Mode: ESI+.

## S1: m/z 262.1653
121.1013 100
227.1281 57 C12H19O4+ loss of H2O + NH3
191.1068 27 C12H15O2+ loss of H9NO3
181.1225 27 C11H17O2+ loss of CH7NO3
163.1120 19 C11H15O+ loss of CH9NO4
209.1174 17 C12H17O3+ loss of 2 H2O + NH3
122.1047 10
228.1315 8
119.0857 6 C9H11+
192.1102 4
182.1259 3
210.1209 3
145.1014 3
149.0964 3
135.1171 3
164.1154 2
Assignment: Likely formula C12H20O5 ([M+NH4]+, ion C12H24NO5+). (p = 0.98). Retention time: 149 s.

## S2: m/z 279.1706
162.0552 100 C9H8NO2+
86.0966 91 C5H12N+
120.0810 34 C8H10N+
190.0501 21
166.0865 10 C9H12NO2+
163.0585 6
87.1000 5
279.1706 5 C15H23N2O3+ (precursor)
149.0237 5 C8H5O3+
163.0393 3
72.0811 3
121.0843 3
206.1521 3
131.1293 2
Assignment: Composition C15H23N2O3+; not identified further. (p = 1.00). Retention time: 150 s.

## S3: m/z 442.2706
206.1178 100 C12H16NO2+
72.0812 54 C4H10N+
442.2704 33 C25H36N3O4+ (precursor)
205.1338 18 C12H17N2O+
107.0492 16 C7H7O+
207.1212 14
277.1914 7 C16H25N2O2+
276.2074 7 C16H26N3O+
220.1335 7 C13H18NO2+
294.2179 5 C16H28N3O2+
149.0599 5 C9H9O2+
112.1122 5 C7H14N+
425.2439 3
223.1443 3
73.0845 2
Assignment: Likely formula C25H35N3O4 ([M+H]+, ion C25H36N3O4+). (p = 0.96). Retention time: 150 s.
Structure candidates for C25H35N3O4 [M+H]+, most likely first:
- NCCCCN(CCCNC(=O)CCc1ccc(O)cc1)C(=O)CCc1ccc(O)cc1 (in silico) 17%
- O=C(CCc1ccc(O)cc1)NCCCCNCCCNC(=O)CCc1ccc(O)cc1 (in silico) 3%
- none of these 80%

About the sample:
Species: Mus musculus
MS platform: Q Exactive
Preparation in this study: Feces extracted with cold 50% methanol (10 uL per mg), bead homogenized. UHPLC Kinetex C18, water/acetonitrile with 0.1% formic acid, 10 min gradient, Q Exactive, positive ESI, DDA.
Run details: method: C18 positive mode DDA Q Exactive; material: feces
Dataset: Maternal Infant Mouse Antibiotics
MassIVE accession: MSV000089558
